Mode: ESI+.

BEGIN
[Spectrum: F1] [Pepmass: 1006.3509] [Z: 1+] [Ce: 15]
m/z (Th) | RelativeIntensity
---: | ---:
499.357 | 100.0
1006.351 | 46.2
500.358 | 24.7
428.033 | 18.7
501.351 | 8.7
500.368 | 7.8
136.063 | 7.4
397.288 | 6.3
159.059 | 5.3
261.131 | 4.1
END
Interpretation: Palmityl-CoA, CCCCCCCCCCCCCCCC(=O)SCCNC(=O)CCNC(=O)C(O)C(C)(C)COP(=O)(O)OP(=O)(O)OCC1OC(n2cnc3c(N)ncnc32)C(O)C1OP(=O)(O)O or a close isomer (C37H66N7O17P3S, [M+H]+). It comes off at 668 s.
Ranked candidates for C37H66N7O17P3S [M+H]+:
Palmityl-CoA, CCCCCCCCCCCCCCCC(=O)SCCNC(=O)CCNC(=O)C(O)C(C)(C)COP(=O)(O)OP(=O)(O)OCC1OC(n2cnc3c(N)ncnc32)C(O)C1OP(=O)(O)O, p=0.23
methylpentadecanoyl-CoA, CCCCCCCCCCCCCC(C)C(=O)SCCNC(=O)CCNC(=O)C(O)C(C)(C)COP(=O)(O)OP(=O)(O)OCC1OC(n2cnc3c(N)ncnc32)C(O)C1OP(=O)(O)O, p=0.07
CCCCCCCCCC(C)CCCCC(=O)SCCNC(=O)CCNC(=O)C(O)C(C)(C)COP(=O)(O)OP(=O)(O)OCC1OC(n2cnc3c(N)ncnc32)C(O)C1OP(=O)(O)O, p=0.04
CCCC(C)CCCCCCCCCCC(=O)SCCNC(=O)CCNC(=O)C(O)C(C)(C)COP(=O)(O)OP(=O)(O)OCC1OC(n2cnc3c(N)ncnc32)C(O)C1OP(=O)(O)O, p=0.03
none of these, p=0.63
Peak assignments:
1006.351 C37H67N7O17P3S+ (precursor)
159.059 C6H11N2OS+

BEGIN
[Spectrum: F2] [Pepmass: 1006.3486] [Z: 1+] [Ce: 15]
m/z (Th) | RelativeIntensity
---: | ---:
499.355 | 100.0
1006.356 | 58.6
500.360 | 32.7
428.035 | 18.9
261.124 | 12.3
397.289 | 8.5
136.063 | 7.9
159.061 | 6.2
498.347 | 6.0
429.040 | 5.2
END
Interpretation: Palmityl-CoA, CCCCCCCCCCCCCCCC(=O)SCCNC(=O)CCNC(=O)C(O)C(C)(C)COP(=O)(O)OP(=O)(O)OCC1OC(n2cnc3c(N)ncnc32)C(O)C1OP(=O)(O)O or a close isomer (C37H66N7O17P3S, [M+H]+). Class: Fatty Acyls. It comes off at 683 s.
Ranked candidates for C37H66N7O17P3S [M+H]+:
Palmityl-CoA, CCCCCCCCCCCCCCCC(=O)SCCNC(=O)CCNC(=O)C(O)C(C)(C)COP(=O)(O)OP(=O)(O)OCC1OC(n2cnc3c(N)ncnc32)C(O)C1OP(=O)(O)O, p=0.23
methylpentadecanoyl-CoA, CCCCCCCCCCCCCC(C)C(=O)SCCNC(=O)CCNC(=O)C(O)C(C)(C)COP(=O)(O)OP(=O)(O)OCC1OC(n2cnc3c(N)ncnc32)C(O)C1OP(=O)(O)O, p=0.07
CCCCCCCCCC(C)CCCCC(=O)SCCNC(=O)CCNC(=O)C(O)C(C)(C)COP(=O)(O)OP(=O)(O)OCC1OC(n2cnc3c(N)ncnc32)C(O)C1OP(=O)(O)O, p=0.04
CCCC(C)CCCCCCCCCCC(=O)SCCNC(=O)CCNC(=O)C(O)C(C)(C)COP(=O)(O)OP(=O)(O)OCC1OC(n2cnc3c(N)ncnc32)C(O)C1OP(=O)(O)O, p=0.03
none of these, p=0.63

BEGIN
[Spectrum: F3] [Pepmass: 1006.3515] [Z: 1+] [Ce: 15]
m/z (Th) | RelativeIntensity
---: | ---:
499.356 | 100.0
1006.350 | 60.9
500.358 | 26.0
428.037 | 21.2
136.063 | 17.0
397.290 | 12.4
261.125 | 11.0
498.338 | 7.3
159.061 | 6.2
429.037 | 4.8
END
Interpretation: Palmityl-CoA, CCCCCCCCCCCCCCCC(=O)SCCNC(=O)CCNC(=O)C(O)C(C)(C)COP(=O)(O)OP(=O)(O)OCC1OC(n2cnc3c(N)ncnc32)C(O)C1OP(=O)(O)O or a close isomer (C37H66N7O17P3S, [M+H]+). Class: Fatty Acyls. It comes off at 664 s.
Ranked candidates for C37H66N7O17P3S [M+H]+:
Palmityl-CoA, CCCCCCCCCCCCCCCC(=O)SCCNC(=O)CCNC(=O)C(O)C(C)(C)COP(=O)(O)OP(=O)(O)OCC1OC(n2cnc3c(N)ncnc32)C(O)C1OP(=O)(O)O, p=0.23
methylpentadecanoyl-CoA, CCCCCCCCCCCCCC(C)C(=O)SCCNC(=O)CCNC(=O)C(O)C(C)(C)COP(=O)(O)OP(=O)(O)OCC1OC(n2cnc3c(N)ncnc32)C(O)C1OP(=O)(O)O, p=0.07
CCCCCCCCCC(C)CCCCC(=O)SCCNC(=O)CCNC(=O)C(O)C(C)(C)COP(=O)(O)OP(=O)(O)OCC1OC(n2cnc3c(N)ncnc32)C(O)C1OP(=O)(O)O, p=0.04
CCCC(C)CCCCCCCCCCC(=O)SCCNC(=O)CCNC(=O)C(O)C(C)(C)COP(=O)(O)OP(=O)(O)OCC1OC(n2cnc3c(N)ncnc32)C(O)C1OP(=O)(O)O, p=0.03
none of these, p=0.63

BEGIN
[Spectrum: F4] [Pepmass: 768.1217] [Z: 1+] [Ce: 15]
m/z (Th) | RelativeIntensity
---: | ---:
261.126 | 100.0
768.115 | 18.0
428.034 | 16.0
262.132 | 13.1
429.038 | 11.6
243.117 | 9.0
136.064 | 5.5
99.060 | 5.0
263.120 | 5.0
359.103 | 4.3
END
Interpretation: Coenzyme a, CC(C)(COP(=O)(O)OP(=O)(O)OCC1OC(n2cnc3c(N)ncnc32)C(O)C1OP(=O)(O)O)C(O)C(=O)NCCC(=O)NCCS or a close isomer (C21H36N7O16P3S, [M+H]+). It comes off at 675 s.
Ranked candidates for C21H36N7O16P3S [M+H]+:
Coenzyme a, CC(C)(COP(=O)(O)OP(=O)(O)OCC1OC(n2cnc3c(N)ncnc32)C(O)C1OP(=O)(O)O)C(O)C(=O)NCCC(=O)NCCS, p=0.49
none of these, p=0.51

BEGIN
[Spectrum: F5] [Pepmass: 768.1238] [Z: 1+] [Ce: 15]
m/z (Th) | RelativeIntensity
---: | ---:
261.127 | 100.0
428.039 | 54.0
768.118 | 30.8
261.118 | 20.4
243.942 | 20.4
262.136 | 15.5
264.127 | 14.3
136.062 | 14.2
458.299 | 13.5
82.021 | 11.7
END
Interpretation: Coenzyme a, CC(C)(COP(=O)(O)OP(=O)(O)OCC1OC(n2cnc3c(N)ncnc32)C(O)C1OP(=O)(O)O)C(O)C(=O)NCCC(=O)NCCS or a close isomer (C21H36N7O16P3S, [M+H]+). It comes off at 684 s.
Ranked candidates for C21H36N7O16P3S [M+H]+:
Coenzyme a, CC(C)(COP(=O)(O)OP(=O)(O)OCC1OC(n2cnc3c(N)ncnc32)C(O)C1OP(=O)(O)O)C(O)C(=O)NCCC(=O)NCCS, p=0.32
CC(C)(COP(=O)(O)OP(=O)(O)OCC1OC(n2cnc3c(N)ncnc32)C(OP(=O)(O)O)C1O)C(O)C(=O)NCCC(=O)NCCS, p=0.25
CC(C)(CC(O)C(=O)NCCC(=O)NCCS)OP(=O)(O)OP(=O)(O)OCC1OC(n2cnc3c(N)ncnc32)C(O)C1OP(=O)(O)O, p=0.07
CC(C)(COP(=O)(OCC1OC(n2cnc3c(N)ncnc32)C(O)C1OP(=O)(O)O)OP(=O)(O)O)C(O)C(=O)NCCC(=O)NCCS, p=0.06
none of these, p=0.30

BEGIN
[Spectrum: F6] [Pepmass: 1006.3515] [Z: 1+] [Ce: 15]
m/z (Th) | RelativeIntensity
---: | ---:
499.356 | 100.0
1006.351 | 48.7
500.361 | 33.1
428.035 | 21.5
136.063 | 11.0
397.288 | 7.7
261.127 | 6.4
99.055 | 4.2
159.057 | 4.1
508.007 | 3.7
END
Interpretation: Palmityl-CoA, CCCCCCCCCCCCCCCC(=O)SCCNC(=O)CCNC(=O)C(O)C(C)(C)COP(=O)(O)OP(=O)(O)OCC1OC(n2cnc3c(N)ncnc32)C(O)C1OP(=O)(O)O or a close isomer (C37H66N7O17P3S, [M+H]+). It comes off at 665 s.
Ranked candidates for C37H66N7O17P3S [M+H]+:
Palmityl-CoA, CCCCCCCCCCCCCCCC(=O)SCCNC(=O)CCNC(=O)C(O)C(C)(C)COP(=O)(O)OP(=O)(O)OCC1OC(n2cnc3c(N)ncnc32)C(O)C1OP(=O)(O)O, p=0.24
methylpentadecanoyl-CoA, CCCCCCCCCCCCCC(C)C(=O)SCCNC(=O)CCNC(=O)C(O)C(C)(C)COP(=O)(O)OP(=O)(O)OCC1OC(n2cnc3c(N)ncnc32)C(O)C1OP(=O)(O)O, p=0.07
CCCCCCCCCC(C)CCCCC(=O)SCCNC(=O)CCNC(=O)C(O)C(C)(C)COP(=O)(O)OP(=O)(O)OCC1OC(n2cnc3c(N)ncnc32)C(O)C1OP(=O)(O)O, p=0.04
CCCC(C)CCCCCCCCCCC(=O)SCCNC(=O)CCNC(=O)C(O)C(C)(C)COP(=O)(O)OP(=O)(O)OCC1OC(n2cnc3c(N)ncnc32)C(O)C1OP(=O)(O)O, p=0.03
none of these, p=0.62
Peak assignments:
1006.351 C37H67N7O17P3S+ (precursor)
99.055 C4H7N2O+

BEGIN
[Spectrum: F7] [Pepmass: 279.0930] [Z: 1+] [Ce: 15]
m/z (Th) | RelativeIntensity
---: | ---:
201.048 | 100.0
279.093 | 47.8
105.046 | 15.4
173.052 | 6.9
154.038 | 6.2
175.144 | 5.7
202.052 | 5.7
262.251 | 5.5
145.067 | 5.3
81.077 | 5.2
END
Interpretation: Best structure, with high confidence: Triphenylphosphine oxide, O=P(c1ccccc1)(c1ccccc1)c1ccccc1 (C18H15OP, [M+H]+). It comes off at 659 s.
Ranked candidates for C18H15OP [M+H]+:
Triphenylphosphine oxide, O=P(c1ccccc1)(c1ccccc1)c1ccccc1, p=1.00
none of these, p=0.00
Peak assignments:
279.093 C18H16OP+ (precursor)
201.048 C12H10OP+ from *P(=O)(c1ccccc1)c1ccccc1

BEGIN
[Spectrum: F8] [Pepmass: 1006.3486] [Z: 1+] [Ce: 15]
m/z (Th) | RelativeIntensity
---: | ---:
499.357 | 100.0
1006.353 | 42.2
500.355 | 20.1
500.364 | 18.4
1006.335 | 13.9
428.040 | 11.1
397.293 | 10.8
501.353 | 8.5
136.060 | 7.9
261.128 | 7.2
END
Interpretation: Palmityl-CoA, CCCCCCCCCCCCCCCC(=O)SCCNC(=O)CCNC(=O)C(O)C(C)(C)COP(=O)(O)OP(=O)(O)OCC1OC(n2cnc3c(N)ncnc32)C(O)C1OP(=O)(O)O or a close isomer (C37H66N7O17P3S, [M+H]+). It comes off at 684 s.
Ranked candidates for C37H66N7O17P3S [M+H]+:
Palmityl-CoA, CCCCCCCCCCCCCCCC(=O)SCCNC(=O)CCNC(=O)C(O)C(C)(C)COP(=O)(O)OP(=O)(O)OCC1OC(n2cnc3c(N)ncnc32)C(O)C1OP(=O)(O)O, p=0.23
methylpentadecanoyl-CoA, CCCCCCCCCCCCCC(C)C(=O)SCCNC(=O)CCNC(=O)C(O)C(C)(C)COP(=O)(O)OP(=O)(O)OCC1OC(n2cnc3c(N)ncnc32)C(O)C1OP(=O)(O)O, p=0.07
CCCCCCCCCC(C)CCCCC(=O)SCCNC(=O)CCNC(=O)C(O)C(C)(C)COP(=O)(O)OP(=O)(O)OCC1OC(n2cnc3c(N)ncnc32)C(O)C1OP(=O)(O)O, p=0.04
CCCC(C)CCCCCCCCCCC(=O)SCCNC(=O)CCNC(=O)C(O)C(C)(C)COP(=O)(O)OP(=O)(O)OCC1OC(n2cnc3c(N)ncnc32)C(O)C1OP(=O)(O)O, p=0.03
none of these, p=0.63

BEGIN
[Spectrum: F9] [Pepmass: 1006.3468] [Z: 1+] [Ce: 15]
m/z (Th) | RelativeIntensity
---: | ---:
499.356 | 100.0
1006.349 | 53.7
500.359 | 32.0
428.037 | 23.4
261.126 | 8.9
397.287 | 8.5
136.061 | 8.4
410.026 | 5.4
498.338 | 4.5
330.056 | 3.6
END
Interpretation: Palmityl-CoA, CCCCCCCCCCCCCCCC(=O)SCCNC(=O)CCNC(=O)C(O)C(C)(C)COP(=O)(O)OP(=O)(O)OCC1OC(n2cnc3c(N)ncnc32)C(O)C1OP(=O)(O)O or a close isomer (C37H66N7O17P3S, [M+H]+). It comes off at 676 s.
Ranked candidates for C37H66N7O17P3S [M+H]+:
Palmityl-CoA, CCCCCCCCCCCCCCCC(=O)SCCNC(=O)CCNC(=O)C(O)C(C)(C)COP(=O)(O)OP(=O)(O)OCC1OC(n2cnc3c(N)ncnc32)C(O)C1OP(=O)(O)O, p=0.24
methylpentadecanoyl-CoA, CCCCCCCCCCCCCC(C)C(=O)SCCNC(=O)CCNC(=O)C(O)C(C)(C)COP(=O)(O)OP(=O)(O)OCC1OC(n2cnc3c(N)ncnc32)C(O)C1OP(=O)(O)O, p=0.07
CCCCCCCCCC(C)CCCCC(=O)SCCNC(=O)CCNC(=O)C(O)C(C)(C)COP(=O)(O)OP(=O)(O)OCC1OC(n2cnc3c(N)ncnc32)C(O)C1OP(=O)(O)O, p=0.04
CCCC(C)CCCCCCCCCCC(=O)SCCNC(=O)CCNC(=O)C(O)C(C)(C)COP(=O)(O)OP(=O)(O)OCC1OC(n2cnc3c(N)ncnc32)C(O)C1OP(=O)(O)O, p=0.03
none of these, p=0.62

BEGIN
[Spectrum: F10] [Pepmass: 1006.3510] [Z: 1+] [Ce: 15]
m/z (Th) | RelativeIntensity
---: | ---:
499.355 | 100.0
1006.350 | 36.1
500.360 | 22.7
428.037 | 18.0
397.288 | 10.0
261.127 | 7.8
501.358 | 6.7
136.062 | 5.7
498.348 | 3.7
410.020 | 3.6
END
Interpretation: Palmityl-CoA, CCCCCCCCCCCCCCCC(=O)SCCNC(=O)CCNC(=O)C(O)C(C)(C)COP(=O)(O)OP(=O)(O)OCC1OC(n2cnc3c(N)ncnc32)C(O)C1OP(=O)(O)O or a close isomer (C37H66N7O17P3S, [M+H]+). It comes off at 685 s.
Ranked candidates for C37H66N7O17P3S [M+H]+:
Palmityl-CoA, CCCCCCCCCCCCCCCC(=O)SCCNC(=O)CCNC(=O)C(O)C(C)(C)COP(=O)(O)OP(=O)(O)OCC1OC(n2cnc3c(N)ncnc32)C(O)C1OP(=O)(O)O, p=0.23
methylpentadecanoyl-CoA, CCCCCCCCCCCCCC(C)C(=O)SCCNC(=O)CCNC(=O)C(O)C(C)(C)COP(=O)(O)OP(=O)(O)OCC1OC(n2cnc3c(N)ncnc32)C(O)C1OP(=O)(O)O, p=0.07
CCCCCCCCCC(C)CCCCC(=O)SCCNC(=O)CCNC(=O)C(O)C(C)(C)COP(=O)(O)OP(=O)(O)OCC1OC(n2cnc3c(N)ncnc32)C(O)C1OP(=O)(O)O, p=0.04
CCCC(C)CCCCCCCCCCC(=O)SCCNC(=O)CCNC(=O)C(O)C(C)(C)COP(=O)(O)OP(=O)(O)OCC1OC(n2cnc3c(N)ncnc32)C(O)C1OP(=O)(O)O, p=0.03
none of these, p=0.63

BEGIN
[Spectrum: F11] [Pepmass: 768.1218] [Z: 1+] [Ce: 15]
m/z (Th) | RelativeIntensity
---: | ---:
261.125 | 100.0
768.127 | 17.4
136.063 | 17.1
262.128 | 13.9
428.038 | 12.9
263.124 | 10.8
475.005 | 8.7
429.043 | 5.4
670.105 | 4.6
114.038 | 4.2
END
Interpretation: Coenzyme a, CC(C)(COP(=O)(O)OP(=O)(O)OCC1OC(n2cnc3c(N)ncnc32)C(O)C1OP(=O)(O)O)C(O)C(=O)NCCC(=O)NCCS or a close isomer (C21H36N7O16P3S, [M+H]+). It comes off at 668 s.
Ranked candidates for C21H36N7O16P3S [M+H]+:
Coenzyme a, CC(C)(COP(=O)(O)OP(=O)(O)OCC1OC(n2cnc3c(N)ncnc32)C(O)C1OP(=O)(O)O)C(O)C(=O)NCCC(=O)NCCS, p=0.48
none of these, p=0.52
Peak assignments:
768.127 C21H37N7O16P3S+ (precursor)
114.038 C5H8NS+

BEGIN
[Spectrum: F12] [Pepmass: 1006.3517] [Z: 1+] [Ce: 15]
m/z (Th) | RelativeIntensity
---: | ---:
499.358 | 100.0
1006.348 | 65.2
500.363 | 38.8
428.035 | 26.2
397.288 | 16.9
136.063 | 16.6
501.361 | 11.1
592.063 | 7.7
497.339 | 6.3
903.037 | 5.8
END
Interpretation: Palmityl-CoA, CCCCCCCCCCCCCCCC(=O)SCCNC(=O)CCNC(=O)C(O)C(C)(C)COP(=O)(O)OP(=O)(O)OCC1OC(n2cnc3c(N)ncnc32)C(O)C1OP(=O)(O)O or a close isomer (C37H66N7O17P3S, [M+H]+). Class: Fatty Acyls. It comes off at 688 s.
Ranked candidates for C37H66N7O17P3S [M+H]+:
Palmityl-CoA, CCCCCCCCCCCCCCCC(=O)SCCNC(=O)CCNC(=O)C(O)C(C)(C)COP(=O)(O)OP(=O)(O)OCC1OC(n2cnc3c(N)ncnc32)C(O)C1OP(=O)(O)O, p=0.23
methylpentadecanoyl-CoA, CCCCCCCCCCCCCC(C)C(=O)SCCNC(=O)CCNC(=O)C(O)C(C)(C)COP(=O)(O)OP(=O)(O)OCC1OC(n2cnc3c(N)ncnc32)C(O)C1OP(=O)(O)O, p=0.07
CCCCCCCCCC(C)CCCCC(=O)SCCNC(=O)CCNC(=O)C(O)C(C)(C)COP(=O)(O)OP(=O)(O)OCC1OC(n2cnc3c(N)ncnc32)C(O)C1OP(=O)(O)O, p=0.04
CCCC(C)CCCCCCCCCCC(=O)SCCNC(=O)CCNC(=O)C(O)C(C)(C)COP(=O)(O)OP(=O)(O)OCC1OC(n2cnc3c(N)ncnc32)C(O)C1OP(=O)(O)O, p=0.03
none of these, p=0.63

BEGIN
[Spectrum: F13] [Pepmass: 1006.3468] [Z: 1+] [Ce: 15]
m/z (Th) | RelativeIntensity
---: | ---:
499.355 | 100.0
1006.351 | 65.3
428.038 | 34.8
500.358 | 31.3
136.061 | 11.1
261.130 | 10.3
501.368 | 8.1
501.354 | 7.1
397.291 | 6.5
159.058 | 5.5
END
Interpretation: Palmityl-CoA, CCCCCCCCCCCCCCCC(=O)SCCNC(=O)CCNC(=O)C(O)C(C)(C)COP(=O)(O)OP(=O)(O)OCC1OC(n2cnc3c(N)ncnc32)C(O)C1OP(=O)(O)O or a close isomer (C37H66N7O17P3S, [M+H]+). It comes off at 675 s.
Ranked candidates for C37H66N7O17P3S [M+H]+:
Palmityl-CoA, CCCCCCCCCCCCCCCC(=O)SCCNC(=O)CCNC(=O)C(O)C(C)(C)COP(=O)(O)OP(=O)(O)OCC1OC(n2cnc3c(N)ncnc32)C(O)C1OP(=O)(O)O, p=0.23
methylpentadecanoyl-CoA, CCCCCCCCCCCCCC(C)C(=O)SCCNC(=O)CCNC(=O)C(O)C(C)(C)COP(=O)(O)OP(=O)(O)OCC1OC(n2cnc3c(N)ncnc32)C(O)C1OP(=O)(O)O, p=0.07
CCCCCCCCCC(C)CCCCC(=O)SCCNC(=O)CCNC(=O)C(O)C(C)(C)COP(=O)(O)OP(=O)(O)OCC1OC(n2cnc3c(N)ncnc32)C(O)C1OP(=O)(O)O, p=0.04
CCCC(C)CCCCCCCCCCC(=O)SCCNC(=O)CCNC(=O)C(O)C(C)(C)COP(=O)(O)OP(=O)(O)OCC1OC(n2cnc3c(N)ncnc32)C(O)C1OP(=O)(O)O, p=0.03
none of these, p=0.63

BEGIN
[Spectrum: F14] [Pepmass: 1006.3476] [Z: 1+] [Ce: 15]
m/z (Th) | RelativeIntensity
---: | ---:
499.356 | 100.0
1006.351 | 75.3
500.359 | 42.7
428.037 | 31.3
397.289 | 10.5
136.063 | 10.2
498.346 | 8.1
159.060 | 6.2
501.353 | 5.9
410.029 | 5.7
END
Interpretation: Palmityl-CoA, CCCCCCCCCCCCCCCC(=O)SCCNC(=O)CCNC(=O)C(O)C(C)(C)COP(=O)(O)OP(=O)(O)OCC1OC(n2cnc3c(N)ncnc32)C(O)C1OP(=O)(O)O or a close isomer (C37H66N7O17P3S, [M+H]+). It comes off at 674 s.
Ranked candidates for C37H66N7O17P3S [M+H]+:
Palmityl-CoA, CCCCCCCCCCCCCCCC(=O)SCCNC(=O)CCNC(=O)C(O)C(C)(C)COP(=O)(O)OP(=O)(O)OCC1OC(n2cnc3c(N)ncnc32)C(O)C1OP(=O)(O)O, p=0.23
methylpentadecanoyl-CoA, CCCCCCCCCCCCCC(C)C(=O)SCCNC(=O)CCNC(=O)C(O)C(C)(C)COP(=O)(O)OP(=O)(O)OCC1OC(n2cnc3c(N)ncnc32)C(O)C1OP(=O)(O)O, p=0.07
CCCCCCCCCC(C)CCCCC(=O)SCCNC(=O)CCNC(=O)C(O)C(C)(C)COP(=O)(O)OP(=O)(O)OCC1OC(n2cnc3c(N)ncnc32)C(O)C1OP(=O)(O)O, p=0.04
CCCC(C)CCCCCCCCCCC(=O)SCCNC(=O)CCNC(=O)C(O)C(C)(C)COP(=O)(O)OP(=O)(O)OCC1OC(n2cnc3c(N)ncnc32)C(O)C1OP(=O)(O)O, p=0.03
none of these, p=0.63
Peak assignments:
1006.351 C37H67N7O17P3S+ (precursor)
159.060 C6H11N2OS+

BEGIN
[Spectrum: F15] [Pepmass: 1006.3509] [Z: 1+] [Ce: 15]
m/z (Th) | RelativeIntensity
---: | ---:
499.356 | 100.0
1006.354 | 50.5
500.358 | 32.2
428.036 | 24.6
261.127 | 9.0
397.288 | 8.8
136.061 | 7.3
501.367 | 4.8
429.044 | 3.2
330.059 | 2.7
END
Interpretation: Palmityl-CoA, CCCCCCCCCCCCCCCC(=O)SCCNC(=O)CCNC(=O)C(O)C(C)(C)COP(=O)(O)OP(=O)(O)OCC1OC(n2cnc3c(N)ncnc32)C(O)C1OP(=O)(O)O or a close isomer (C37H66N7O17P3S, [M+H]+). It comes off at 668 s.
Ranked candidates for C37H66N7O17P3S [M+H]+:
Palmityl-CoA, CCCCCCCCCCCCCCCC(=O)SCCNC(=O)CCNC(=O)C(O)C(C)(C)COP(=O)(O)OP(=O)(O)OCC1OC(n2cnc3c(N)ncnc32)C(O)C1OP(=O)(O)O, p=0.23
methylpentadecanoyl-CoA, CCCCCCCCCCCCCC(C)C(=O)SCCNC(=O)CCNC(=O)C(O)C(C)(C)COP(=O)(O)OP(=O)(O)OCC1OC(n2cnc3c(N)ncnc32)C(O)C1OP(=O)(O)O, p=0.07
CCCCCCCCCC(C)CCCCC(=O)SCCNC(=O)CCNC(=O)C(O)C(C)(C)COP(=O)(O)OP(=O)(O)OCC1OC(n2cnc3c(N)ncnc32)C(O)C1OP(=O)(O)O, p=0.04
CCCC(C)CCCCCCCCCCC(=O)SCCNC(=O)CCNC(=O)C(O)C(C)(C)COP(=O)(O)OP(=O)(O)OCC1OC(n2cnc3c(N)ncnc32)C(O)C1OP(=O)(O)O, p=0.03
none of these, p=0.63

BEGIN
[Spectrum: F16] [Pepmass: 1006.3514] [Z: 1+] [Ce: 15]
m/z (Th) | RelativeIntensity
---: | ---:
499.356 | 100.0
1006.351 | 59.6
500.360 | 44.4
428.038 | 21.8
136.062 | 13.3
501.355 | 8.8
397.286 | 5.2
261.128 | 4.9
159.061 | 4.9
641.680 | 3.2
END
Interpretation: Palmityl-CoA, CCCCCCCCCCCCCCCC(=O)SCCNC(=O)CCNC(=O)C(O)C(C)(C)COP(=O)(O)OP(=O)(O)OCC1OC(n2cnc3c(N)ncnc32)C(O)C1OP(=O)(O)O or a close isomer (C37H66N7O17P3S, [M+H]+). Class: Fatty Acyls. It comes off at 680 s.
Ranked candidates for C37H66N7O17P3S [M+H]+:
Palmityl-CoA, CCCCCCCCCCCCCCCC(=O)SCCNC(=O)CCNC(=O)C(O)C(C)(C)COP(=O)(O)OP(=O)(O)OCC1OC(n2cnc3c(N)ncnc32)C(O)C1OP(=O)(O)O, p=0.24
methylpentadecanoyl-CoA, CCCCCCCCCCCCCC(C)C(=O)SCCNC(=O)CCNC(=O)C(O)C(C)(C)COP(=O)(O)OP(=O)(O)OCC1OC(n2cnc3c(N)ncnc32)C(O)C1OP(=O)(O)O, p=0.07
CCCCCCCCCC(C)CCCCC(=O)SCCNC(=O)CCNC(=O)C(O)C(C)(C)COP(=O)(O)OP(=O)(O)OCC1OC(n2cnc3c(N)ncnc32)C(O)C1OP(=O)(O)O, p=0.04
CCCC(C)CCCCCCCCCCC(=O)SCCNC(=O)CCNC(=O)C(O)C(C)(C)COP(=O)(O)OP(=O)(O)OCC1OC(n2cnc3c(N)ncnc32)C(O)C1OP(=O)(O)O, p=0.03
none of these, p=0.62

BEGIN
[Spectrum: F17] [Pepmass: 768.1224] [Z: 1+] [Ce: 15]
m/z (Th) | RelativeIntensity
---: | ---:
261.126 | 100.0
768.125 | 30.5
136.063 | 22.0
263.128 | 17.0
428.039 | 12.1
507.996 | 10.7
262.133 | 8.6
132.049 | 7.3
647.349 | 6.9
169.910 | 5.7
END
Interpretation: Coenzyme a, CC(C)(COP(=O)(O)OP(=O)(O)OCC1OC(n2cnc3c(N)ncnc32)C(O)C1OP(=O)(O)O)C(O)C(=O)NCCC(=O)NCCS or a close isomer (C21H36N7O16P3S, [M+H]+). It comes off at 670 s.
Ranked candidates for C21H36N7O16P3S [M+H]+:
Coenzyme a, CC(C)(COP(=O)(O)OP(=O)(O)OCC1OC(n2cnc3c(N)ncnc32)C(O)C1OP(=O)(O)O)C(O)C(=O)NCCC(=O)NCCS, p=0.48
none of these, p=0.52

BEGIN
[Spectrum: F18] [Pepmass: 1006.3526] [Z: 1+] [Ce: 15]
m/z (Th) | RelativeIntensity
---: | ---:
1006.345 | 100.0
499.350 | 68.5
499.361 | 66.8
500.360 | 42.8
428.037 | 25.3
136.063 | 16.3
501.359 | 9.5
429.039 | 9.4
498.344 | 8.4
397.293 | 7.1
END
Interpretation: Palmityl-CoA, CCCCCCCCCCCCCCCC(=O)SCCNC(=O)CCNC(=O)C(O)C(C)(C)COP(=O)(O)OP(=O)(O)OCC1OC(n2cnc3c(N)ncnc32)C(O)C1OP(=O)(O)O or a close isomer (C37H66N7O17P3S, [M+H]+). It comes off at 682 s.
Ranked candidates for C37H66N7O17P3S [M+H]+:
Palmityl-CoA, CCCCCCCCCCCCCCCC(=O)SCCNC(=O)CCNC(=O)C(O)C(C)(C)COP(=O)(O)OP(=O)(O)OCC1OC(n2cnc3c(N)ncnc32)C(O)C1OP(=O)(O)O, p=0.22
methylpentadecanoyl-CoA, CCCCCCCCCCCCCC(C)C(=O)SCCNC(=O)CCNC(=O)C(O)C(C)(C)COP(=O)(O)OP(=O)(O)OCC1OC(n2cnc3c(N)ncnc32)C(O)C1OP(=O)(O)O, p=0.07
CCCCCCCCCC(C)CCCCC(=O)SCCNC(=O)CCNC(=O)C(O)C(C)(C)COP(=O)(O)OP(=O)(O)OCC1OC(n2cnc3c(N)ncnc32)C(O)C1OP(=O)(O)O, p=0.04
CCCC(C)CCCCCCCCCCC(=O)SCCNC(=O)CCNC(=O)C(O)C(C)(C)COP(=O)(O)OP(=O)(O)OCC1OC(n2cnc3c(N)ncnc32)C(O)C1OP(=O)(O)O, p=0.03
none of these, p=0.64

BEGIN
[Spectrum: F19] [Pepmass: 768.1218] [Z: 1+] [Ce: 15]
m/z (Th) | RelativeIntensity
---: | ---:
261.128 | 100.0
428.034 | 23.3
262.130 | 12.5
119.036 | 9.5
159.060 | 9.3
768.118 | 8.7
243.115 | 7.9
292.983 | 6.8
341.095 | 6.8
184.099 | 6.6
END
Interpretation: Coenzyme a, CC(C)(COP(=O)(O)OP(=O)(O)OCC1OC(n2cnc3c(N)ncnc32)C(O)C1OP(=O)(O)O)C(O)C(=O)NCCC(=O)NCCS or a close isomer (C21H36N7O16P3S, [M+H]+). It comes off at 680 s.
Ranked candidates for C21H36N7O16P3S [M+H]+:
Coenzyme a, CC(C)(COP(=O)(O)OP(=O)(O)OCC1OC(n2cnc3c(N)ncnc32)C(O)C1OP(=O)(O)O)C(O)C(=O)NCCC(=O)NCCS, p=0.49
none of these, p=0.51
Peak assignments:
768.118 C21H37N7O16P3S+ (precursor)
159.060 C6H11N2OS+

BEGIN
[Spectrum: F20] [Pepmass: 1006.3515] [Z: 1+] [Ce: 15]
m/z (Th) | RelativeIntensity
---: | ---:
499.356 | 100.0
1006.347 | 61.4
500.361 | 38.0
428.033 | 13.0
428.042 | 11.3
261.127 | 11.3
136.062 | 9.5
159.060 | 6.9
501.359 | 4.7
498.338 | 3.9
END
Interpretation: Palmityl-CoA, CCCCCCCCCCCCCCCC(=O)SCCNC(=O)CCNC(=O)C(O)C(C)(C)COP(=O)(O)OP(=O)(O)OCC1OC(n2cnc3c(N)ncnc32)C(O)C1OP(=O)(O)O or a close isomer (C37H66N7O17P3S, [M+H]+). It comes off at 672 s.
Ranked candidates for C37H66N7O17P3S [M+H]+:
Palmityl-CoA, CCCCCCCCCCCCCCCC(=O)SCCNC(=O)CCNC(=O)C(O)C(C)(C)COP(=O)(O)OP(=O)(O)OCC1OC(n2cnc3c(N)ncnc32)C(O)C1OP(=O)(O)O, p=0.23
methylpentadecanoyl-CoA, CCCCCCCCCCCCCC(C)C(=O)SCCNC(=O)CCNC(=O)C(O)C(C)(C)COP(=O)(O)OP(=O)(O)OCC1OC(n2cnc3c(N)ncnc32)C(O)C1OP(=O)(O)O, p=0.07
CCCCCCCCCC(C)CCCCC(=O)SCCNC(=O)CCNC(=O)C(O)C(C)(C)COP(=O)(O)OP(=O)(O)OCC1OC(n2cnc3c(N)ncnc32)C(O)C1OP(=O)(O)O, p=0.04
CCCC(C)CCCCCCCCCCC(=O)SCCNC(=O)CCNC(=O)C(O)C(C)(C)COP(=O)(O)OP(=O)(O)OCC1OC(n2cnc3c(N)ncnc32)C(O)C1OP(=O)(O)O, p=0.03
none of these, p=0.63

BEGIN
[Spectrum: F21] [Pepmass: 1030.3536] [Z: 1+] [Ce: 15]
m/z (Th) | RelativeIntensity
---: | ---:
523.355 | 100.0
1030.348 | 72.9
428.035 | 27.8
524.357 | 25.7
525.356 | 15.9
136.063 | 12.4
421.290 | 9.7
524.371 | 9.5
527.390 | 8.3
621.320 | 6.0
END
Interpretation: [M+H]+ of C39H66N7O17P3S. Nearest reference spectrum Linoleoyl-CoA, CCCCCC=CCC=CCCCCCCCC(=O)SCCN=C(O)CCN=C(O)C(O)C(C)(C)COP(=O)(O)OP(=O)(O)OCC1OC(n2cnc3c(N)ncnc32)C(O)C1OP(=O)(O)O; the fit is partial, so an isomer is as likely. Chain, branch and double-bond positions are not determined. It comes off at 673 s.

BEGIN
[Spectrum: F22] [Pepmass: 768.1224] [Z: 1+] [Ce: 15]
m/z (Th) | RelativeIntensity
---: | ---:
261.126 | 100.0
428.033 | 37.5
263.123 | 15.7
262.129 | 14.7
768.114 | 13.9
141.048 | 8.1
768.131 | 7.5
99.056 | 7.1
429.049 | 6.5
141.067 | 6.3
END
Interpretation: Coenzyme a, CC(C)(COP(=O)(O)OP(=O)(O)OCC1OC(n2cnc3c(N)ncnc32)C(O)C1OP(=O)(O)O)C(O)C(=O)NCCC(=O)NCCS or a close isomer (C21H36N7O16P3S, [M+H]+). Class: Purine nucleotides. It comes off at 671 s.
Ranked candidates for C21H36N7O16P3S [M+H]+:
Coenzyme a, CC(C)(COP(=O)(O)OP(=O)(O)OCC1OC(n2cnc3c(N)ncnc32)C(O)C1OP(=O)(O)O)C(O)C(=O)NCCC(=O)NCCS, p=0.48
none of these, p=0.52
Peak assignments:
768.114 C21H37N7O16P3S+ (precursor)
99.056 C4H7N2O+

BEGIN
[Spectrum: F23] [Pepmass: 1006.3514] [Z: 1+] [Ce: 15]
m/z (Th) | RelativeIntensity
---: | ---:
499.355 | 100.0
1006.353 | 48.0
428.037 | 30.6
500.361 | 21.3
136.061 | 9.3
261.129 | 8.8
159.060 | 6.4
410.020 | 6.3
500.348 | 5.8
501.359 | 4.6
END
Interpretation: Palmityl-CoA, CCCCCCCCCCCCCCCC(=O)SCCNC(=O)CCNC(=O)C(O)C(C)(C)COP(=O)(O)OP(=O)(O)OCC1OC(n2cnc3c(N)ncnc32)C(O)C1OP(=O)(O)O or a close isomer (C37H66N7O17P3S, [M+H]+). It comes off at 677 s.
Ranked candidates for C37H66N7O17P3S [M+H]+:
Palmityl-CoA, CCCCCCCCCCCCCCCC(=O)SCCNC(=O)CCNC(=O)C(O)C(C)(C)COP(=O)(O)OP(=O)(O)OCC1OC(n2cnc3c(N)ncnc32)C(O)C1OP(=O)(O)O, p=0.23
methylpentadecanoyl-CoA, CCCCCCCCCCCCCC(C)C(=O)SCCNC(=O)CCNC(=O)C(O)C(C)(C)COP(=O)(O)OP(=O)(O)OCC1OC(n2cnc3c(N)ncnc32)C(O)C1OP(=O)(O)O, p=0.07
CCCCCCCCCC(C)CCCCC(=O)SCCNC(=O)CCNC(=O)C(O)C(C)(C)COP(=O)(O)OP(=O)(O)OCC1OC(n2cnc3c(N)ncnc32)C(O)C1OP(=O)(O)O, p=0.04
CCCC(C)CCCCCCCCCCC(=O)SCCNC(=O)CCNC(=O)C(O)C(C)(C)COP(=O)(O)OP(=O)(O)OCC1OC(n2cnc3c(N)ncnc32)C(O)C1OP(=O)(O)O, p=0.03
none of these, p=0.63
Peak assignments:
1006.353 C37H67N7O17P3S+ (precursor)
159.060 C6H11N2OS+

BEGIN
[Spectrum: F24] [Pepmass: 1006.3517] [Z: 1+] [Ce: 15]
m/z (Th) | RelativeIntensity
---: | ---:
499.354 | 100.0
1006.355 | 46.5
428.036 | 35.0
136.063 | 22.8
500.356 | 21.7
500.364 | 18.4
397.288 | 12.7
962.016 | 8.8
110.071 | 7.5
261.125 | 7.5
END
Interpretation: Palmityl-CoA, CCCCCCCCCCCCCCCC(=O)SCCNC(=O)CCNC(=O)C(O)C(C)(C)COP(=O)(O)OP(=O)(O)OCC1OC(n2cnc3c(N)ncnc32)C(O)C1OP(=O)(O)O or a close isomer (C37H66N7O17P3S, [M+H]+). It comes off at 687 s.
Ranked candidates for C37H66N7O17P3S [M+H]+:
Palmityl-CoA, CCCCCCCCCCCCCCCC(=O)SCCNC(=O)CCNC(=O)C(O)C(C)(C)COP(=O)(O)OP(=O)(O)OCC1OC(n2cnc3c(N)ncnc32)C(O)C1OP(=O)(O)O, p=0.22
methylpentadecanoyl-CoA, CCCCCCCCCCCCCC(C)C(=O)SCCNC(=O)CCNC(=O)C(O)C(C)(C)COP(=O)(O)OP(=O)(O)OCC1OC(n2cnc3c(N)ncnc32)C(O)C1OP(=O)(O)O, p=0.07
CCCCCCCCCC(C)CCCCC(=O)SCCNC(=O)CCNC(=O)C(O)C(C)(C)COP(=O)(O)OP(=O)(O)OCC1OC(n2cnc3c(N)ncnc32)C(O)C1OP(=O)(O)O, p=0.04
CCCC(C)CCCCCCCCCCC(=O)SCCNC(=O)CCNC(=O)C(O)C(C)(C)COP(=O)(O)OP(=O)(O)OCC1OC(n2cnc3c(N)ncnc32)C(O)C1OP(=O)(O)O, p=0.03
none of these, p=0.64

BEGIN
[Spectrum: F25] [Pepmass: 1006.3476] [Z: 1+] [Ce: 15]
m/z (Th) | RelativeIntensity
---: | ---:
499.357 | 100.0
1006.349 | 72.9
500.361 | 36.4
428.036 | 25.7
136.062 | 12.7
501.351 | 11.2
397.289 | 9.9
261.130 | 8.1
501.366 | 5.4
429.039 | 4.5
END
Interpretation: Palmityl-CoA, CCCCCCCCCCCCCCCC(=O)SCCNC(=O)CCNC(=O)C(O)C(C)(C)COP(=O)(O)OP(=O)(O)OCC1OC(n2cnc3c(N)ncnc32)C(O)C1OP(=O)(O)O or a close isomer (C37H66N7O17P3S, [M+H]+). Class: Fatty Acyls. It comes off at 674 s.
Ranked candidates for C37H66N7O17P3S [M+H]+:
Palmityl-CoA, CCCCCCCCCCCCCCCC(=O)SCCNC(=O)CCNC(=O)C(O)C(C)(C)COP(=O)(O)OP(=O)(O)OCC1OC(n2cnc3c(N)ncnc32)C(O)C1OP(=O)(O)O, p=0.23
methylpentadecanoyl-CoA, CCCCCCCCCCCCCC(C)C(=O)SCCNC(=O)CCNC(=O)C(O)C(C)(C)COP(=O)(O)OP(=O)(O)OCC1OC(n2cnc3c(N)ncnc32)C(O)C1OP(=O)(O)O, p=0.07
CCCCCCCCCC(C)CCCCC(=O)SCCNC(=O)CCNC(=O)C(O)C(C)(C)COP(=O)(O)OP(=O)(O)OCC1OC(n2cnc3c(N)ncnc32)C(O)C1OP(=O)(O)O, p=0.04
CCCC(C)CCCCCCCCCCC(=O)SCCNC(=O)CCNC(=O)C(O)C(C)(C)COP(=O)(O)OP(=O)(O)OCC1OC(n2cnc3c(N)ncnc32)C(O)C1OP(=O)(O)O, p=0.03
none of these, p=0.63

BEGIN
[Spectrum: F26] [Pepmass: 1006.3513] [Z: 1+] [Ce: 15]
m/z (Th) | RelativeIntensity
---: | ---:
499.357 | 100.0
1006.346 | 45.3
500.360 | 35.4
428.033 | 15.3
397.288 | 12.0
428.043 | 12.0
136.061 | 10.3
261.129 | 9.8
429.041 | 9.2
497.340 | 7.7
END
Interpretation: Palmityl-CoA, CCCCCCCCCCCCCCCC(=O)SCCNC(=O)CCNC(=O)C(O)C(C)(C)COP(=O)(O)OP(=O)(O)OCC1OC(n2cnc3c(N)ncnc32)C(O)C1OP(=O)(O)O or a close isomer (C37H66N7O17P3S, [M+H]+). It comes off at 670 s.
Ranked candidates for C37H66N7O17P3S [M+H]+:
Palmityl-CoA, CCCCCCCCCCCCCCCC(=O)SCCNC(=O)CCNC(=O)C(O)C(C)(C)COP(=O)(O)OP(=O)(O)OCC1OC(n2cnc3c(N)ncnc32)C(O)C1OP(=O)(O)O, p=0.23
methylpentadecanoyl-CoA, CCCCCCCCCCCCCC(C)C(=O)SCCNC(=O)CCNC(=O)C(O)C(C)(C)COP(=O)(O)OP(=O)(O)OCC1OC(n2cnc3c(N)ncnc32)C(O)C1OP(=O)(O)O, p=0.07
CCCCCCCCCC(C)CCCCC(=O)SCCNC(=O)CCNC(=O)C(O)C(C)(C)COP(=O)(O)OP(=O)(O)OCC1OC(n2cnc3c(N)ncnc32)C(O)C1OP(=O)(O)O, p=0.04
CCCC(C)CCCCCCCCCCC(=O)SCCNC(=O)CCNC(=O)C(O)C(C)(C)COP(=O)(O)OP(=O)(O)OCC1OC(n2cnc3c(N)ncnc32)C(O)C1OP(=O)(O)O, p=0.03
none of these, p=0.63

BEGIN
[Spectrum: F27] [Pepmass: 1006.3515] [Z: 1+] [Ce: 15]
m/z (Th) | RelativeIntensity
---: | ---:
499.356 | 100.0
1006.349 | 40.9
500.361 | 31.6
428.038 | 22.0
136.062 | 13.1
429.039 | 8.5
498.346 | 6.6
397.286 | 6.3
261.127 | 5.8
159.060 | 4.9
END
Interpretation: Palmityl-CoA, CCCCCCCCCCCCCCCC(=O)SCCNC(=O)CCNC(=O)C(O)C(C)(C)COP(=O)(O)OP(=O)(O)OCC1OC(n2cnc3c(N)ncnc32)C(O)C1OP(=O)(O)O or a close isomer (C37H66N7O17P3S, [M+H]+). Class: Fatty Acyls. It comes off at 672 s.
Ranked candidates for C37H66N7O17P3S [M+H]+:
Palmityl-CoA, CCCCCCCCCCCCCCCC(=O)SCCNC(=O)CCNC(=O)C(O)C(C)(C)COP(=O)(O)OP(=O)(O)OCC1OC(n2cnc3c(N)ncnc32)C(O)C1OP(=O)(O)O, p=0.24
methylpentadecanoyl-CoA, CCCCCCCCCCCCCC(C)C(=O)SCCNC(=O)CCNC(=O)C(O)C(C)(C)COP(=O)(O)OP(=O)(O)OCC1OC(n2cnc3c(N)ncnc32)C(O)C1OP(=O)(O)O, p=0.07
CCCCCCCCCC(C)CCCCC(=O)SCCNC(=O)CCNC(=O)C(O)C(C)(C)COP(=O)(O)OP(=O)(O)OCC1OC(n2cnc3c(N)ncnc32)C(O)C1OP(=O)(O)O, p=0.04
CCCC(C)CCCCCCCCCCC(=O)SCCNC(=O)CCNC(=O)C(O)C(C)(C)COP(=O)(O)OP(=O)(O)OCC1OC(n2cnc3c(N)ncnc32)C(O)C1OP(=O)(O)O, p=0.03
none of these, p=0.62
Peak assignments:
1006.349 C37H67N7O17P3S+ (precursor)
159.060 C6H11N2OS+

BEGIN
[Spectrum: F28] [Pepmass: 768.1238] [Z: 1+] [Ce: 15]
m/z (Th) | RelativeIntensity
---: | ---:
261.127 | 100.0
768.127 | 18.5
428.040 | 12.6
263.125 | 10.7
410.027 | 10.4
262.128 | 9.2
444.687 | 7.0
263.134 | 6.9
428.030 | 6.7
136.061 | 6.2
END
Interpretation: Coenzyme a, CC(C)(COP(=O)(O)OP(=O)(O)OCC1OC(n2cnc3c(N)ncnc32)C(O)C1OP(=O)(O)O)C(O)C(=O)NCCC(=O)NCCS or a close isomer (C21H36N7O16P3S, [M+H]+). It comes off at 683 s.
Ranked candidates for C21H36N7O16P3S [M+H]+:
Coenzyme a, CC(C)(COP(=O)(O)OP(=O)(O)OCC1OC(n2cnc3c(N)ncnc32)C(O)C1OP(=O)(O)O)C(O)C(=O)NCCC(=O)NCCS, p=0.47
none of these, p=0.53

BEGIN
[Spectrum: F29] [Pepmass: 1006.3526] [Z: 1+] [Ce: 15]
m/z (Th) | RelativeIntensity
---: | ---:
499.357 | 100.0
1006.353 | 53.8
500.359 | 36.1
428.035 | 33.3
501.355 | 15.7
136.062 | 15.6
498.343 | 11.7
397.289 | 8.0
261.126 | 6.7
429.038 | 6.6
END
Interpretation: Palmityl-CoA, CCCCCCCCCCCCCCCC(=O)SCCNC(=O)CCNC(=O)C(O)C(C)(C)COP(=O)(O)OP(=O)(O)OCC1OC(n2cnc3c(N)ncnc32)C(O)C1OP(=O)(O)O or a close isomer (C37H66N7O17P3S, [M+H]+). It comes off at 681 s.
Ranked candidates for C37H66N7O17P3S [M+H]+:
Palmityl-CoA, CCCCCCCCCCCCCCCC(=O)SCCNC(=O)CCNC(=O)C(O)C(C)(C)COP(=O)(O)OP(=O)(O)OCC1OC(n2cnc3c(N)ncnc32)C(O)C1OP(=O)(O)O, p=0.23
methylpentadecanoyl-CoA, CCCCCCCCCCCCCC(C)C(=O)SCCNC(=O)CCNC(=O)C(O)C(C)(C)COP(=O)(O)OP(=O)(O)OCC1OC(n2cnc3c(N)ncnc32)C(O)C1OP(=O)(O)O, p=0.07
CCCCCCCCCC(C)CCCCC(=O)SCCNC(=O)CCNC(=O)C(O)C(C)(C)COP(=O)(O)OP(=O)(O)OCC1OC(n2cnc3c(N)ncnc32)C(O)C1OP(=O)(O)O, p=0.04
CCCC(C)CCCCCCCCCCC(=O)SCCNC(=O)CCNC(=O)C(O)C(C)(C)COP(=O)(O)OP(=O)(O)OCC1OC(n2cnc3c(N)ncnc32)C(O)C1OP(=O)(O)O, p=0.03
none of these, p=0.63

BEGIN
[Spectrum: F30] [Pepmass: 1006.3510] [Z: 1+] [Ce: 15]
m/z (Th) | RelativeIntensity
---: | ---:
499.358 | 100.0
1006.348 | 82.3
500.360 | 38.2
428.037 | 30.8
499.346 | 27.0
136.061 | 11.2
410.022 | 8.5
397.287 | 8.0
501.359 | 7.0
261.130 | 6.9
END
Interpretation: Palmityl-CoA, CCCCCCCCCCCCCCCC(=O)SCCNC(=O)CCNC(=O)C(O)C(C)(C)COP(=O)(O)OP(=O)(O)OCC1OC(n2cnc3c(N)ncnc32)C(O)C1OP(=O)(O)O or a close isomer (C37H66N7O17P3S, [M+H]+). It comes off at 686 s.
Ranked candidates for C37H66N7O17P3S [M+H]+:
Palmityl-CoA, CCCCCCCCCCCCCCCC(=O)SCCNC(=O)CCNC(=O)C(O)C(C)(C)COP(=O)(O)OP(=O)(O)OCC1OC(n2cnc3c(N)ncnc32)C(O)C1OP(=O)(O)O, p=0.45
isopalmitoyl-CoA, CC(C)CCCCCCCCCCCCC(=O)SCCNC(=O)CCNC(=O)C(O)C(C)(C)COP(=O)(O)OP(=O)(O)OCC1OC(n2cnc3c(N)ncnc32)C(O)C1OP(=O)(O)O, p=0.03
CCCC(C)CCCCCCCCCCC(=O)SCCNC(=O)CCNC(=O)C(O)C(C)(C)COP(=O)(O)OP(=O)(O)OCC1OC(n2cnc3c(N)ncnc32)C(O)C1OP(=O)(O)O, p=0.03
CCCCCCCCCCCC(C)CCC(=O)SCCNC(=O)CCNC(=O)C(O)C(C)(C)COP(=O)(O)OP(=O)(O)OCC1OC(n2cnc3c(N)ncnc32)C(O)C1OP(=O)(O)O, p=0.03
none of these, p=0.46

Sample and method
Acquired on: Waters SYNAPT G2-S
